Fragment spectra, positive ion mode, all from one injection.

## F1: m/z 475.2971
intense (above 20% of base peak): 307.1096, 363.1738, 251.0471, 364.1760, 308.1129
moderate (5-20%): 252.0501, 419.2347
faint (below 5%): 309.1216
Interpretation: C28H44O4P+; most likely C28H43O4P as [M+H]+. No structure assigned. Likely class: Organic phosphoric acids and derivatives. Estimated probability 0.90. Elutes at 8.3 min.
Chance of each structure for C28H43O4P [M+H]+: bis(2,4-ditert-butylphenyl) hydrogen phosphate, CC(C)(C)c1ccc(OP(=O)(O)Oc2ccc(C(C)(C)C)cc2C(C)(C)C)c(C(C)(C)C)c1, p=0.30; bis(2,6-ditert-butylphenyl) hydrogen phosphate, CC(C)(C)c1cccc(C(C)(C)C)c1OP(=O)(O)Oc1c(C(C)(C)C)cccc1C(C)(C)C, p=0.07; CC(C)(C)CC(C)(C)c1ccc(OP(=O)(O)Oc2ccc(C(C)(C)CC(C)(C)C)cc2)cc1, p=0.04; bis(3,5-ditert-butylphenyl) hydrogen phosphate, CC(C)(C)c1cc(OP(=O)(O)Oc2cc(C(C)(C)C)cc(C(C)(C)C)c2)cc(C(C)(C)C)c1, p=0.03; other, p=0.56

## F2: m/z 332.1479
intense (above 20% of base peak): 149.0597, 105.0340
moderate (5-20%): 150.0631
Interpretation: Diethylene glycol dibenzoate, O=C(OCCOCCOC(=O)c1ccccc1)c1ccccc1; C18H18O5, [M+NH4]+. No standard was run. Likely class: Benzene and substituted derivatives. Estimated probability 0.97. Elutes at 3.6 min.
Chance of each structure for C18H18O5 [M+NH4]+: Diethylene glycol dibenzoate, O=C(OCCOCCOC(=O)c1ccccc1)c1ccccc1, p=0.97; other, p=0.03

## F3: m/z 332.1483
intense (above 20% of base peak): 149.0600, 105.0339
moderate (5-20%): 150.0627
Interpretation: Diethylene glycol dibenzoate, O=C(OCCOCCOC(=O)c1ccccc1)c1ccccc1; C18H18O5, [M+NH4]+. No standard was run. Likely class: Benzene and substituted derivatives. Estimated probability 0.97. Elutes at 4.7 min.
Chance of each structure for C18H18O5 [M+NH4]+: Diethylene glycol dibenzoate, O=C(OCCOCCOC(=O)c1ccccc1)c1ccccc1, p=0.97; other, p=0.03

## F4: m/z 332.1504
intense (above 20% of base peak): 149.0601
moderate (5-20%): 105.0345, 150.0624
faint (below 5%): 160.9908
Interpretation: Diethylene glycol dibenzoate, O=C(OCCOCCOC(=O)c1ccccc1)c1ccccc1; C18H18O5, [M+NH4]+. No standard was run. Likely class: Benzene and substituted derivatives. Estimated probability 0.97. Elutes at 3.1 min.
Chance of each structure for C18H18O5 [M+NH4]+: Diethylene glycol dibenzoate, O=C(OCCOCCOC(=O)c1ccccc1)c1ccccc1, p=0.97; other, p=0.03

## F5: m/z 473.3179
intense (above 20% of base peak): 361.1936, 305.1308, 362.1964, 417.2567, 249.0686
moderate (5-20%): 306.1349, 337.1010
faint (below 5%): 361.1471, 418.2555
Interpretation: C29H46O3P+; most likely C29H45O3P as [M+H]+. No structure assigned. Likely class: Benzene and substituted derivatives. Estimated probability 0.94. Elutes at 9.8 min.
Chance of each structure for C29H45O3P [M+H]+: CC(C)(C)c1ccc(OP(C)(=O)Oc2ccc(C(C)(C)C)cc2C(C)(C)C)c(C(C)(C)C)c1, p=0.25; bis(2,4-ditert-butylphenyl) methyl phosphite, COP(Oc1ccc(C(C)(C)C)cc1C(C)(C)C)Oc1ccc(C(C)(C)C)cc1C(C)(C)C, p=0.14; Cc1cc(C(C)(C)C)c(OP(O)Oc2ccc(C(C)(C)C)cc2C(C)(C)C)c(C(C)(C)C)c1, p=0.11; other, p=0.50

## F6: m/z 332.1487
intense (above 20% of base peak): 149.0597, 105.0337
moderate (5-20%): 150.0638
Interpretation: Diethylene glycol dibenzoate, O=C(OCCOCCOC(=O)c1ccccc1)c1ccccc1; C18H18O5, [M+NH4]+. No standard was run. Likely class: Benzene and substituted derivatives. Estimated probability 0.97. Elutes at 4.7 min.
Chance of each structure for C18H18O5 [M+NH4]+: Diethylene glycol dibenzoate, O=C(OCCOCCOC(=O)c1ccccc1)c1ccccc1, p=0.97; other, p=0.03

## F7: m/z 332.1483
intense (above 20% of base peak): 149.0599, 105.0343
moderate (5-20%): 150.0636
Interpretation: Diethylene glycol dibenzoate, O=C(OCCOCCOC(=O)c1ccccc1)c1ccccc1; C18H18O5, [M+NH4]+. No standard was run. Likely class: Benzene and substituted derivatives. Estimated probability 0.97. Elutes at 3.2 min.
Chance of each structure for C18H18O5 [M+NH4]+: Diethylene glycol dibenzoate, O=C(OCCOCCOC(=O)c1ccccc1)c1ccccc1, p=0.97; other, p=0.03

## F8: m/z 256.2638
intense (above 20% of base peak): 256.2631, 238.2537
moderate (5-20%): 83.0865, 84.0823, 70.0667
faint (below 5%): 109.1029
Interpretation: Composition C16H34NO+; not identified further. Estimated probability 1.00. Elutes at 9.2 min.

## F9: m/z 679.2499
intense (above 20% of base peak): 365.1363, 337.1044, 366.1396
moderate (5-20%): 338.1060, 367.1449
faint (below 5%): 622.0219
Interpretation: Not annotated. Elutes at 3.0 min.

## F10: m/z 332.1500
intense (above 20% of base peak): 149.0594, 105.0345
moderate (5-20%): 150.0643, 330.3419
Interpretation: Diethylene glycol dibenzoate, O=C(OCCOCCOC(=O)c1ccccc1)c1ccccc1; C18H18O5, [M+NH4]+. No standard was run. Likely class: Benzene and substituted derivatives. Estimated probability 0.97. Elutes at 7.2 min.
Chance of each structure for C18H18O5 [M+NH4]+: Diethylene glycol dibenzoate, O=C(OCCOCCOC(=O)c1ccccc1)c1ccccc1, p=0.97; other, p=0.03

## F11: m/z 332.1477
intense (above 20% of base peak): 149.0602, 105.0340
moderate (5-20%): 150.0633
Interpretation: Diethylene glycol dibenzoate, O=C(OCCOCCOC(=O)c1ccccc1)c1ccccc1; C18H18O5, [M+NH4]+. No standard was run. Likely class: Benzene and substituted derivatives. Estimated probability 0.97. Elutes at 2.5 min.
Chance of each structure for C18H18O5 [M+NH4]+: Diethylene glycol dibenzoate, O=C(OCCOCCOC(=O)c1ccccc1)c1ccccc1, p=0.97; other, p=0.03

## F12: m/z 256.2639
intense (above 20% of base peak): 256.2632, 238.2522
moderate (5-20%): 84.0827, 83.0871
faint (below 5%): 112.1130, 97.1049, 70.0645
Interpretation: C16H34NO+; most likely C16H33NO as [M+H]+. No structure assigned. Estimated probability 0.96. Elutes at 9.2 min.

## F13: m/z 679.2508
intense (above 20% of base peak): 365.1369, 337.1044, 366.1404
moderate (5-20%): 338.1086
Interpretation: No annotation. Elutes at 6.2 min.

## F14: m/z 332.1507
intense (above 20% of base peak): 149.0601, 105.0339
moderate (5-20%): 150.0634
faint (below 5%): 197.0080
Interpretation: Diethylene glycol dibenzoate, O=C(OCCOCCOC(=O)c1ccccc1)c1ccccc1; C18H18O5, [M+NH4]+. No standard was run. Likely class: Benzene and substituted derivatives. Estimated probability 0.97. Elutes at 7.2 min.
Chance of each structure for C18H18O5 [M+NH4]+: Diethylene glycol dibenzoate, O=C(OCCOCCOC(=O)c1ccccc1)c1ccccc1, p=0.97; other, p=0.03

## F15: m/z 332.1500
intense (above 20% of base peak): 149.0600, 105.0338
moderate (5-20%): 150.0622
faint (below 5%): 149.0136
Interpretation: Diethylene glycol dibenzoate, O=C(OCCOCCOC(=O)c1ccccc1)c1ccccc1; C18H18O5, [M+NH4]+. No standard was run. Likely class: Benzene and substituted derivatives. Estimated probability 0.97. Elutes at 7.8 min.
Chance of each structure for C18H18O5 [M+NH4]+: Diethylene glycol dibenzoate, O=C(OCCOCCOC(=O)c1ccccc1)c1ccccc1, p=0.97; other, p=0.03

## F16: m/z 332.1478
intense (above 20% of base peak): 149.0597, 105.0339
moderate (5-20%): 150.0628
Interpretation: Diethylene glycol dibenzoate, O=C(OCCOCCOC(=O)c1ccccc1)c1ccccc1; C18H18O5, [M+NH4]+. No standard was run. Likely class: Benzene and substituted derivatives. Estimated probability 0.97. Elutes at 5.9 min.
Chance of each structure for C18H18O5 [M+NH4]+: Diethylene glycol dibenzoate, O=C(OCCOCCOC(=O)c1ccccc1)c1ccccc1, p=0.97; other, p=0.03

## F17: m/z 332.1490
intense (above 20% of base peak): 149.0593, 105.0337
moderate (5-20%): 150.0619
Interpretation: Diethylene glycol dibenzoate, O=C(OCCOCCOC(=O)c1ccccc1)c1ccccc1; C18H18O5, [M+NH4]+. No standard was run. Likely class: Benzene and substituted derivatives. Estimated probability 0.97. Elutes at 4.2 min.
Chance of each structure for C18H18O5 [M+NH4]+: Diethylene glycol dibenzoate, O=C(OCCOCCOC(=O)c1ccccc1)c1ccccc1, p=0.97; other, p=0.03

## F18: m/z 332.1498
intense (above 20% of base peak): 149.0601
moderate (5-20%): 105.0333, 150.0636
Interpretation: Diethylene glycol dibenzoate, O=C(OCCOCCOC(=O)c1ccccc1)c1ccccc1; C18H18O5, [M+NH4]+. No standard was run. Likely class: Benzene and substituted derivatives. Estimated probability 0.97. Elutes at 6.6 min.
Chance of each structure for C18H18O5 [M+NH4]+: Diethylene glycol dibenzoate, O=C(OCCOCCOC(=O)c1ccccc1)c1ccccc1, p=0.97; other, p=0.03

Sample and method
Mass spectrometer: maXis
Method: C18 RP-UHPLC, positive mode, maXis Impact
Run type: blank
Project: GFOP - Food - Plate3 fermentedLQ
MassIVE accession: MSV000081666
